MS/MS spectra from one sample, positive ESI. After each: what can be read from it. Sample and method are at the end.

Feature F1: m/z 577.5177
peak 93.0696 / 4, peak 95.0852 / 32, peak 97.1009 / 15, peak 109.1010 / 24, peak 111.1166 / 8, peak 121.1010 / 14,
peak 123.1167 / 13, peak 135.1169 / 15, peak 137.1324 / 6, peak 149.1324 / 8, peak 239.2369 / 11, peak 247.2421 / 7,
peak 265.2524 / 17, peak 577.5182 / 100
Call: Composition C37H69O4+; not identified further. Class: Glycerolipids. (p = 1.00). Elutes at 16.6 min.
Peak formulas, by exact mass: 93.0696 = C7H9+ | 95.0852 = C7H11+ | 97.1009 = C7H13+ | 109.1010 = C8H13+ | 111.1166 = C8H15+ | 121.1010 = C9H13+ | 123.1167 = C9H15+ | 135.1169 = C10H15+ | 137.1324 = C10H17+ | 149.1324 = C11H17+ | 239.2369 = C16H31O+ | 247.2421 = C18H31+ | 265.2524 = C18H33O+ | 577.5182 = C37H69O4+ (precursor)

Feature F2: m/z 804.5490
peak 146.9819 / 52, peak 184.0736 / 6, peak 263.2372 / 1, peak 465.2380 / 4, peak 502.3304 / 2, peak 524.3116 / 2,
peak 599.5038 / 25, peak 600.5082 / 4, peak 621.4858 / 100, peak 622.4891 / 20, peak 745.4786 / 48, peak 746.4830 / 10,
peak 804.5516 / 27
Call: Ion C44H80NNaO8P+, likely [M+Na]+ of C44H80NO8P; structure open. (p = 0.93). Elutes at 17.4 min.
Peak formulas, by exact mass: 146.9819 = C2H5NaO4P+ | 599.5038 = C39H67O4+ | 745.4786 = C41H71NaO8P+ (C3H9N lost) | 804.5516 = C44H80NNaO8P+ (precursor)

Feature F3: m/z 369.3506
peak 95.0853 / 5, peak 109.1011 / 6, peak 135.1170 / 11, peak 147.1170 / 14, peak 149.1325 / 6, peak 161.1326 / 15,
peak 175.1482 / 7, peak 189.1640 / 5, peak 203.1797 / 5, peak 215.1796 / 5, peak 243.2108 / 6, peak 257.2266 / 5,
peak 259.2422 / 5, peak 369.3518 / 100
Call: Composition C27H45+; not identified further. Class: Steroids and steroid derivatives. (p = 1.00). Elutes at 25.1 min.
Peak formulas, by exact mass: 95.0853 = C7H11+ | 109.1011 = C8H13+ | 135.1170 = C10H15+ | 147.1170 = C11H15+ | 149.1325 = C11H17+ | 161.1326 = C12H17+ | 175.1482 = C13H19+ | 189.1640 = C14H21+ | 203.1797 = C15H23+ | 215.1796 = C16H23+ | 243.2108 = C18H27+ | 257.2266 = C19H29+ | 259.2422 = C19H31+ | 369.3518 = C27H45+ (precursor)

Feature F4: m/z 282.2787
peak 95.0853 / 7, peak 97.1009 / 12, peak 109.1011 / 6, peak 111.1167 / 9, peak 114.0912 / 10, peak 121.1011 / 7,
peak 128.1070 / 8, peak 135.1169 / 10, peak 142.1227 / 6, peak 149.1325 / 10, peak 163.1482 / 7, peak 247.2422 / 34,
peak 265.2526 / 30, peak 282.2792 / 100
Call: Lipid FA 18:1 amide (C18H35NO, [M+H]+), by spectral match. Double-bond position and branching are not determined. Belongs to fatty acid amide. Elutes at 10.0 min.
Peak formulas, by exact mass: 95.0853 = C7H11+ | 97.1009 = C7H13+ | 109.1011 = C8H13+ | 111.1167 = C8H15+ | 114.0912 = C6H12NO+ | 121.1011 = C9H13+ | 128.1070 = C7H14NO+ | 135.1169 = C10H15+ | 142.1227 = C8H16NO+ | 149.1325 = C11H17+ | 247.2422 = C18H31+ (H2O + NH3 lost) | 265.2526 = C18H33O+ (NH3 lost) | 282.2792 = C18H36NO+ (precursor)

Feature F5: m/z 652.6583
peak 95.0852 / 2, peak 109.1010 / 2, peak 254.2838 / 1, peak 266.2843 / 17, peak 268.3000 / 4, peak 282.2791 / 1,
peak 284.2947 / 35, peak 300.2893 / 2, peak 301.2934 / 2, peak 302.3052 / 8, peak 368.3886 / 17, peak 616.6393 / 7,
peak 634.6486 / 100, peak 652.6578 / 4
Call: C42H85NO3, seen as [M+H]+: Cer 42:0;O2. Elutes at 25.5 min.
Peak formulas, by exact mass: 95.0852 = C7H11+ | 109.1010 = C8H13+ | 254.2838 = C17H36N+ | 266.2843 = C18H36N+ | 268.3000 = C18H38N+ | 284.2947 = C18H38NO+ | 302.3052 = C18H40NO2+ | 368.3886 = C24H50NO+ | 616.6393 = C42H82NO+ (2 H2O lost) | 634.6486 = C42H84NO2+ (H2O lost) | 652.6578 = C42H86NO3+ (precursor)

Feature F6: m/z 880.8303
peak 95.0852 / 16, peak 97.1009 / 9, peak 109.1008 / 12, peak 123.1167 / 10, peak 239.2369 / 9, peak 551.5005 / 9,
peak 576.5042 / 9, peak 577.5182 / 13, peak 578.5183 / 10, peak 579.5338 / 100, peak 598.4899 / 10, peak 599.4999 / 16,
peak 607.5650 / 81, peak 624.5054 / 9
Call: [M+NH4]+ of TG 52:0, C55H106O6 (rule-based lipid annotation). Only the total of carbons and double bonds is known. Elutes at 29.3 min.
Peak formulas, by exact mass: 95.0852 = C7H11+ | 97.1009 = C7H13+ | 109.1008 = C8H13+ | 123.1167 = C9H15+ | 239.2369 = C16H31O+ | 579.5338 = C37H71O4+ | 607.5650 = C39H75O4+

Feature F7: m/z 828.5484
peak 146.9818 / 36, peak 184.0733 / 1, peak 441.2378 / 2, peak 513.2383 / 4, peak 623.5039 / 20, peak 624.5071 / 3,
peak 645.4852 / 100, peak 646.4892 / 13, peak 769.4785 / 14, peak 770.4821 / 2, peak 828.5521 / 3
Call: Ion C46H80NNaO8P+, likely [M+Na]+ of C46H80NO8P; structure open. Class: Glycerophospholipids. (p = 0.97). Elutes at 18.0 min.
Peak formulas, by exact mass: 146.9818 = C2H5NaO4P+ | 623.5039 = C41H67O4+ | 769.4785 = C43H71NaO8P+ (C3H9N lost) | 828.5521 = C46H80NNaO8P+ (precursor)

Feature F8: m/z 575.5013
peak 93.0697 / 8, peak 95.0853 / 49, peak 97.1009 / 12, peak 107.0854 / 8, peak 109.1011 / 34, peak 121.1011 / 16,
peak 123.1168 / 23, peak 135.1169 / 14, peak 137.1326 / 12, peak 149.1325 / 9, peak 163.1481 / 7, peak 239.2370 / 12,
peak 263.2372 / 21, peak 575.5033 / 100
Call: Composition C37H67O4+; not identified further. Class: Glycerolipids. (p = 0.99). Elutes at 27.2 min.
Peak formulas, by exact mass: 93.0697 = C7H9+ | 95.0853 = C7H11+ | 97.1009 = C7H13+ | 107.0854 = C8H11+ | 109.1011 = C8H13+ | 121.1011 = C9H13+ | 123.1168 = C9H15+ | 135.1169 = C10H15+ | 137.1326 = C10H17+ | 149.1325 = C11H17+ | 163.1481 = C12H19+ | 239.2370 = C16H31O+ | 263.2372 = C18H31O+ | 575.5033 = C37H67O4+ (precursor)

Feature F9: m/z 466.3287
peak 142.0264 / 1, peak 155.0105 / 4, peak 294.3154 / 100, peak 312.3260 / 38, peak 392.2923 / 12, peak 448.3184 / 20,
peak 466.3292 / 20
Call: Ion C23H49NO6P+, likely [M+H]+ of C23H48NO6P; structure open. (p = 0.98). Elutes at 10.1 min.
Peak formulas, by exact mass: 294.3154 = C20H40N+ | 312.3260 = C20H42NO+ | 392.2923 = C20H43NO4P+ (C3H6O2 lost) | 448.3184 = C23H47NO5P+ (H2O lost) | 466.3292 = C23H49NO6P+ (precursor)

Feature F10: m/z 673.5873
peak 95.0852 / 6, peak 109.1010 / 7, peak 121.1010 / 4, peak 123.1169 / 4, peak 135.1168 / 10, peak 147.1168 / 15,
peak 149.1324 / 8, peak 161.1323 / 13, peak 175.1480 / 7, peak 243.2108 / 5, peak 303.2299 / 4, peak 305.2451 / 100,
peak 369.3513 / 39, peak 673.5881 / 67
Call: Ion C45H78NaO2+, likely [M+Na]+ of C45H78O2; structure open. Class: Steroids and steroid derivatives. (p = 0.97). Elutes at 29.2 min.
Peak formulas, by exact mass: 95.0852 = C7H11+ | 109.1010 = C8H13+ | 121.1010 = C9H13+ | 123.1169 = C9H15+ | 135.1168 = C10H15+ | 147.1168 = C11H15+ | 149.1324 = C11H17+ | 161.1323 = C12H17+ | 175.1480 = C13H19+ | 243.2108 = C18H27+ | 303.2299 = C18H32NaO2+ | 305.2451 = C18H34NaO2+ | 369.3513 = C27H45+ | 673.5881 = C45H78NaO2+ (precursor)

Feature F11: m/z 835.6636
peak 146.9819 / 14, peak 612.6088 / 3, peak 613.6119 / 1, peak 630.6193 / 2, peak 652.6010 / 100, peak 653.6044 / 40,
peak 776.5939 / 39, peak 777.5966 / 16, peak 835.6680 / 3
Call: Ion C47H93N2NaO6P+, likely [M+Na]+ of C47H93N2O6P; structure open. Class: Sphingolipids. (p = 0.94). Elutes at 23.0 min.
Peak formulas, by exact mass: 146.9819 = C2H5NaO4P+ | 776.5939 = C44H84NNaO6P+ (C3H9N lost) | 835.6680 = C47H93N2NaO6P+ (precursor)

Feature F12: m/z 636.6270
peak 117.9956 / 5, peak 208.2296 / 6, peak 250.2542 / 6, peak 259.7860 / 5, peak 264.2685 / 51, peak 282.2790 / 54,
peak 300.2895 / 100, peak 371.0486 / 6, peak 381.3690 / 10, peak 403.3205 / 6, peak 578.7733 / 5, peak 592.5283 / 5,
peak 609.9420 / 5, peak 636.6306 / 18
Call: Head-group and chain ions give ceramide: Cer 18:1;O2/23:0, C41H81NO3, [M+H]+. Double-bond positions are not determined. Elutes at 24.8 min.
Peak formulas, by exact mass: 264.2685 = C18H34N+ | 282.2790 = C18H36NO+ | 300.2895 = C18H38NO2+ | 636.6306 = C41H82NO3+ (precursor)

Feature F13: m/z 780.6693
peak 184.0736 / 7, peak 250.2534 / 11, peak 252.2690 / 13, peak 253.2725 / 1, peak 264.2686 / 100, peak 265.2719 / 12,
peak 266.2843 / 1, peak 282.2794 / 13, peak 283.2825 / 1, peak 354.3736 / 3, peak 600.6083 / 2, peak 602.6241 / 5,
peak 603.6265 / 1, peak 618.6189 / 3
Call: Ion C47H90NO7+, likely [M+H-H2O]+ of C47H91NO8; structure open. Class: Sphingolipids. (p = 0.98). Elutes at 23.8 min.
Peak formulas, by exact mass: 250.2534 = C17H32N+ | 252.2690 = C17H34N+ | 264.2686 = C18H34N+ | 282.2794 = C18H36NO+ | 602.6241 = C41H80NO+

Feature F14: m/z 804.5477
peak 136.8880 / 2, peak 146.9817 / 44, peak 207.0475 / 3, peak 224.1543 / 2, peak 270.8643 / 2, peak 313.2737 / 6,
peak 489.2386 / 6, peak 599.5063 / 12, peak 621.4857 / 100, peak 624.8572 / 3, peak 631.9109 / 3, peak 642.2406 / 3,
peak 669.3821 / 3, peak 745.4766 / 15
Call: Ion C44H80NNaO8P+, likely [M+Na]+ of C44H80NO8P; structure open. Class: Glycerophospholipids. (p = 0.94). Elutes at 18.4 min.
Peak formulas, by exact mass: 146.9817 = C2H5NaO4P+ | 313.2737 = C19H37O3+ | 489.2386 = C25H39NaO6P+ | 599.5063 = C42H65NO+• | 745.4766 = C41H71NaO8P+ (C3H9N lost)

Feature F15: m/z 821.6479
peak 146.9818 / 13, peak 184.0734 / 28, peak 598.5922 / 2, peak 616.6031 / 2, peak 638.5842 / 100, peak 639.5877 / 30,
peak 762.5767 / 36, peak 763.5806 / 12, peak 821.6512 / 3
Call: Ion C46H91N2NaO6P+, likely [M+Na]+ of C46H91N2O6P; structure open. (p = 0.99). Elutes at 22.6 min.
Peak formulas, by exact mass: 146.9818 = C2H5NaO4P+ | 762.5767 = C43H82NNaO6P+ (C3H9N lost) | 821.6512 = C46H91N2NaO6P+ (precursor)

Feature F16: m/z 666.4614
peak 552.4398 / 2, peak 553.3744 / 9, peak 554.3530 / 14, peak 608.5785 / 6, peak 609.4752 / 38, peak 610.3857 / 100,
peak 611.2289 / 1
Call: Not annotated. Elutes at 21.0 min.

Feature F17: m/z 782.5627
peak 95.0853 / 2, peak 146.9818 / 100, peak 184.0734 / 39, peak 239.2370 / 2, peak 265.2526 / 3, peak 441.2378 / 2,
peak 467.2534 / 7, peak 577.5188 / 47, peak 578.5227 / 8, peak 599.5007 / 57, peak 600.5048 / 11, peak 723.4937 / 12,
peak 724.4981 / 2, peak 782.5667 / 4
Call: [M+Na]+ of PC 34:1, C42H82NO8P. (p = 0.97). Elutes at 20.3 min.
Peak formulas, by exact mass: 146.9818 = C2H5NaO4P+ | 467.2534 = C23H41NaO6P+ | 577.5188 = C37H69O4+ | 723.4937 = C39H73NaO8P+ (C3H9N lost) | 782.5667 = C42H82NNaO8P+ (precursor)

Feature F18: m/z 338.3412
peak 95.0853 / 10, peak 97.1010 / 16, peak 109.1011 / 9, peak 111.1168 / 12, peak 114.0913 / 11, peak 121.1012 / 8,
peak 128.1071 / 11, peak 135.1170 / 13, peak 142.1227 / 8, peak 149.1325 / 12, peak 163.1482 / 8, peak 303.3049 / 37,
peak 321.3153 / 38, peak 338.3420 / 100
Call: Lipid FA 22:1 amide (C22H43NO, [M+H]+), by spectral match. The chain is known only by its carbons and double bonds. Elutes at 13.7 min.
Peak formulas, by exact mass: 97.1010 = C7H13+ | 109.1011 = C8H13+ | 111.1168 = C8H15+ | 114.0913 = C6H12NO+ | 121.1012 = C9H13+ | 128.1071 = C7H14NO+ | 135.1170 = C10H15+ | 142.1227 = C8H16NO+ | 149.1325 = C11H17+ | 163.1482 = C12H19+ | 303.3049 = C22H39+ (H2O + NH3 lost) | 321.3153 = C22H41O+ (NH3 lost) | 338.3420 = C22H44NO+ (precursor)

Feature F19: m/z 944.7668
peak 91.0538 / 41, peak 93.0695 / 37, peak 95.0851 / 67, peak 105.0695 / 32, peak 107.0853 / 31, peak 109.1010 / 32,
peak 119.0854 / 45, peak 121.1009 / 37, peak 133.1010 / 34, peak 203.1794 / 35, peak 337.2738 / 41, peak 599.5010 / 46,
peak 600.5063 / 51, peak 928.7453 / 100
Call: Lipid: TG 58:10 (C61H98O6, [M+NH4]+). Elutes at 26.3 min.
Peak formulas, by exact mass: 91.0538 = C7H7+ | 93.0695 = C7H9+ | 95.0851 = C7H11+ | 105.0695 = C8H9+ | 107.0853 = C8H11+ | 109.1010 = C8H13+ | 119.0854 = C9H11+ | 121.1009 = C9H13+ | 133.1010 = C10H13+ | 203.1794 = C15H23+ | 337.2738 = C21H37O3+ | 599.5010 = C39H67O4+

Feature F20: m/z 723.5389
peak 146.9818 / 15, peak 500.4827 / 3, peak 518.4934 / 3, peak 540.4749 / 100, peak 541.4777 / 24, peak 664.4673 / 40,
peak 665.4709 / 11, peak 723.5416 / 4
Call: [M+Na]+ of SM 34:2;O2, C39H77N2O6P. (p = 0.96). Elutes at 16.1 min.
Peak formulas, by exact mass: 146.9818 = C2H5NaO4P+ | 540.4749 = C34H63NNaO2+ | 664.4673 = C36H68NNaO6P+ (C3H9N lost) | 723.5416 = C39H77N2NaO6P+ (precursor)

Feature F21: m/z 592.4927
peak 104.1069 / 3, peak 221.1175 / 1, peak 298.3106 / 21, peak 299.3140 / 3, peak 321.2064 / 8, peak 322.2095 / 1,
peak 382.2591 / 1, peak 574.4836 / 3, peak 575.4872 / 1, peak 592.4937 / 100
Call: C36H66NO5+ fits the precursor and fragments; [M+H]+ of C36H65NO5. Structure not assigned. Elutes at 14.8 min.
Peak formulas, by exact mass: 104.1069 = C5H14NO+ | 298.3106 = C19H40NO+ | 321.2064 = C19H29O4+ | 382.2591 = C21H36NO5+ | 574.4836 = C36H64NO4+ (H2O lost) | 592.4937 = C36H66NO5+ (precursor)

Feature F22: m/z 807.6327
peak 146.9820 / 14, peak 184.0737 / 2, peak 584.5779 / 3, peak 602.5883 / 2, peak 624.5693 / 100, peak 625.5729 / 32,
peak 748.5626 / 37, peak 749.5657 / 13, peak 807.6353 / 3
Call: [M+Na]+ of SM 40:2;O2, C45H89N2O6P. (p = 0.93). Elutes at 22.1 min.
Peak formulas, by exact mass: 146.9820 = C2H5NaO4P+ | 748.5626 = C42H80NNaO6P+ (C3H9N lost) | 807.6353 = C45H89N2NaO6P+ (precursor)

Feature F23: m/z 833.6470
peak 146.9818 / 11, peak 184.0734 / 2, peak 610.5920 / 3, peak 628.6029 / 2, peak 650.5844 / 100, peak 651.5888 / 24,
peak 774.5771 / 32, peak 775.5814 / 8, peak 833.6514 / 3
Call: Ion C47H91N2NaO6P+, likely [M+Na]+ of C47H91N2O6P; structure open. Class: Sphingolipids. (p = 1.00). Elutes at 22.0 min.
Peak formulas, by exact mass: 146.9818 = C2H5NaO4P+ | 774.5771 = C44H82NNaO6P+ (C3H9N lost) | 833.6514 = C47H91N2NaO6P+ (precursor)

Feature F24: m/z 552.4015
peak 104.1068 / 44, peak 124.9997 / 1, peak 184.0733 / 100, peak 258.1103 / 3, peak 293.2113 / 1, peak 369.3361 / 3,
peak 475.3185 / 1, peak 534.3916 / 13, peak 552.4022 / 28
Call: Level 3: LPC 20:0 | C28H58NO7P | [M+H]+. Branching and the place of the chain on the backbone are not determined. Elutes at 10.9 min.
Peak formulas, by exact mass: 104.1068 = C5H14NO+ | 184.0733 = C5H15NO4P+ | 534.3916 = C28H57NO6P+ (H2O lost) | 552.4022 = C28H59NO7P+ (precursor)

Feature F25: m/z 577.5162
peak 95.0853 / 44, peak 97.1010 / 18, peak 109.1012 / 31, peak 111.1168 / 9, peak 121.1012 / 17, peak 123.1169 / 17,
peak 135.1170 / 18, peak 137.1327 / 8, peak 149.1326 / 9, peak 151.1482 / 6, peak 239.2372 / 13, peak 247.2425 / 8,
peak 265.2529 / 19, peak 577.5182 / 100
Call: Composition C37H69O4+; not identified further. Class: Glycerolipids. (p = 1.00). Elutes at 27.6 min.
Peak formulas, by exact mass: 95.0853 = C7H11+ | 97.1010 = C7H13+ | 109.1012 = C8H13+ | 111.1168 = C8H15+ | 121.1012 = C9H13+ | 123.1169 = C9H15+ | 135.1170 = C10H15+ | 137.1327 = C10H17+ | 149.1326 = C11H17+ | 151.1482 = C11H19+ | 239.2372 = C16H31O+ | 247.2425 = C18H31+ | 265.2529 = C18H33O+ | 577.5182 = C37H69O4+ (precursor)

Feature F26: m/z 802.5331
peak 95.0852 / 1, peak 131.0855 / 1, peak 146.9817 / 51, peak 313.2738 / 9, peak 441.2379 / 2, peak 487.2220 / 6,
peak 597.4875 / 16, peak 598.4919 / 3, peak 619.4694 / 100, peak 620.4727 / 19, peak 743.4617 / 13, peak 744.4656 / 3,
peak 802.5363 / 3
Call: Ion C44H78NNaO8P+, likely [M+Na]+ of C44H78NO8P; structure open. Class: Glycerophospholipids. (p = 0.98). Elutes at 17.2 min.
Peak formulas, by exact mass: 146.9817 = C2H5NaO4P+ | 313.2738 = C19H37O3+ | 487.2220 = C25H37NaO6P+ | 743.4617 = C41H69NaO8P+ (C3H9N lost) | 802.5363 = C44H78NNaO8P+ (precursor)

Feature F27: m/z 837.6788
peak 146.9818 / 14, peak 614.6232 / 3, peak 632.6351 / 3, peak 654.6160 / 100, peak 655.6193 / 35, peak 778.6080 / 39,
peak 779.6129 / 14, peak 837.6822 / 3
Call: Ion C47H95N2NaO6P+, likely [M+Na]+ of C47H95N2O6P; structure open. Class: Sphingolipids. (p = 0.99). Elutes at 24.1 min.
Peak formulas, by exact mass: 146.9818 = C2H5NaO4P+ | 778.6080 = C44H86NNaO6P+ (C3H9N lost) | 837.6822 = C47H95N2NaO6P+ (precursor)

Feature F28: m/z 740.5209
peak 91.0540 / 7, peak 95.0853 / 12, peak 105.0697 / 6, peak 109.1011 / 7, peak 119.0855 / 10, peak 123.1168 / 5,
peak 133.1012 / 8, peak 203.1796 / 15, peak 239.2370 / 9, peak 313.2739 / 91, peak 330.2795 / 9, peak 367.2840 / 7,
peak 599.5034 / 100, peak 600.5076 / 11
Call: Lipid: PE 36:4 (C41H74NO8P, [M+H]+). Sum composition; the individual chains are not resolved. Elutes at 18.9 min.
Peak formulas, by exact mass: 91.0540 = C7H7+ | 95.0853 = C7H11+ | 105.0697 = C8H9+ | 109.1011 = C8H13+ | 119.0855 = C9H11+ | 123.1168 = C9H15+ | 133.1012 = C10H13+ | 203.1796 = C15H23+ | 239.2370 = C16H31O+ | 313.2739 = C19H37O3+ | 330.2795 = C22H36NO+ | 367.2840 = C22H39O4+ | 599.5034 = C39H67O4+

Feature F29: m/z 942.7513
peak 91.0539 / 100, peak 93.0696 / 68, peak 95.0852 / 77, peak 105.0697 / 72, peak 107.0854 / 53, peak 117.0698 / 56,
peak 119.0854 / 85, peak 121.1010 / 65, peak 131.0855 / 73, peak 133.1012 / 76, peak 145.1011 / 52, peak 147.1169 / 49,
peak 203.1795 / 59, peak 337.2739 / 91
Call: Lipid: TG 58:11 (C61H96O6, [M+NH4]+). Sum composition; the individual chains are not resolved. Elutes at 26.0 min.
Peak formulas, by exact mass: 91.0539 = C7H7+ | 93.0696 = C7H9+ | 95.0852 = C7H11+ | 105.0697 = C8H9+ | 107.0854 = C8H11+ | 117.0698 = C9H9+ | 119.0854 = C9H11+ | 121.1010 = C9H13+ | 131.0855 = C10H11+ | 133.1012 = C10H13+ | 145.1011 = C11H13+ | 147.1169 = C11H15+ | 203.1795 = C15H23+ | 337.2739 = C21H37O3+

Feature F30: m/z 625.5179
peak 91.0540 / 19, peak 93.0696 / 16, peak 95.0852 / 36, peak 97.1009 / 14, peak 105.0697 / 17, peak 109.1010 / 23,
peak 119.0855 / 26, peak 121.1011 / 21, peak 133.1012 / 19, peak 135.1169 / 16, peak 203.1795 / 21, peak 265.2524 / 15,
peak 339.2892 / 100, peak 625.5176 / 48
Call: Ion C41H69O4+, likely [M+H-H2O]+ of C41H70O5; structure open. Class: Glycerolipids. (p = 0.98). Elutes at 15.3 min.
Peak formulas, by exact mass: 91.0540 = C7H7+ | 93.0696 = C7H9+ | 95.0852 = C7H11+ | 97.1009 = C7H13+ | 105.0697 = C8H9+ | 109.1010 = C8H13+ | 119.0855 = C9H11+ | 121.1011 = C9H13+ | 133.1012 = C10H13+ | 135.1169 = C10H15+ | 203.1795 = C15H23+ | 265.2524 = C18H33O+ | 339.2892 = C21H39O3+ | 625.5176 = C41H69O4+ (precursor)

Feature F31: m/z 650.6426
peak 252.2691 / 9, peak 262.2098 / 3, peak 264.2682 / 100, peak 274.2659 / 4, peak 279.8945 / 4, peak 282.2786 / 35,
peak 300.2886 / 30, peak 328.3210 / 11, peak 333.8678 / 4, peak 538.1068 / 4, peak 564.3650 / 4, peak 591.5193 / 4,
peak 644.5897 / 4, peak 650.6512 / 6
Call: Lipid: Cer 18:1;O2/24:0 (C42H83NO3, [M+H]+). Double-bond positions are not determined. Elutes at 25.1 min.
Peak formulas, by exact mass: 252.2691 = C17H34N+ | 264.2682 = C18H34N+ | 282.2786 = C18H36NO+ | 300.2886 = C18H38NO2+ | 328.3210 = C20H42NO2+ | 650.6512 = C42H84NO3+ (precursor)

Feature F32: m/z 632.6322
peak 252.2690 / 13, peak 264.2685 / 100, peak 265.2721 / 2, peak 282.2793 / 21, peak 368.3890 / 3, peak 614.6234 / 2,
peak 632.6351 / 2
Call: [M+H-H2O]+ of Cer 18:1;O2/24:0, C42H83NO3 (rule-based lipid annotation). Elutes at 25.2 min.
Peak formulas, by exact mass: 252.2690 = C17H34N+ | 264.2685 = C18H34N+ | 282.2793 = C18H36NO+ | 632.6351 = C42H82NO2+ (precursor)

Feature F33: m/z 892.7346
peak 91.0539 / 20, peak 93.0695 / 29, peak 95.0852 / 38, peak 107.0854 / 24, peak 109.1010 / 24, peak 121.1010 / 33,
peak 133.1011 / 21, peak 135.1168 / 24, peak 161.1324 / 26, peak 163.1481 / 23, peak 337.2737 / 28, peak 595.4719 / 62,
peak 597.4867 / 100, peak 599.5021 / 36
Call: triacylglycerol; TG 54:8; C57H94O6; [M+NH4]+. Elutes at 25.9 min.
Peak formulas, by exact mass: 91.0539 = C7H7+ | 93.0695 = C7H9+ | 95.0852 = C7H11+ | 107.0854 = C8H11+ | 109.1010 = C8H13+ | 121.1010 = C9H13+ | 133.1011 = C10H13+ | 135.1168 = C10H15+ | 161.1324 = C12H17+ | 163.1481 = C12H19+ | 337.2737 = C21H37O3+ | 595.4719 = C39H63O4+ | 597.4867 = C39H65O4+ | 599.5021 = C39H67O4+

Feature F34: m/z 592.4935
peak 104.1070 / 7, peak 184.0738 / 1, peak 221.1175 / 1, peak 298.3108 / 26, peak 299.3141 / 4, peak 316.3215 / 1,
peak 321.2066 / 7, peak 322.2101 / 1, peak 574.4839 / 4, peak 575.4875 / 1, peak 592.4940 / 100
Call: Best formula C36H65NO5 as [M+H]+; not identified further. Elutes at 14.3 min.
Peak formulas, by exact mass: 104.1070 = C5H14NO+ | 298.3108 = C19H40NO+ | 321.2066 = C19H29O4+ | 574.4839 = C36H64NO4+ (H2O lost) | 592.4940 = C36H66NO5+ (precursor)

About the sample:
Sample origin: Homo sapiens
Method: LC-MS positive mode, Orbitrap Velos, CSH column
Material: plasma
Extract: modified Folch chloroform/methanol
Data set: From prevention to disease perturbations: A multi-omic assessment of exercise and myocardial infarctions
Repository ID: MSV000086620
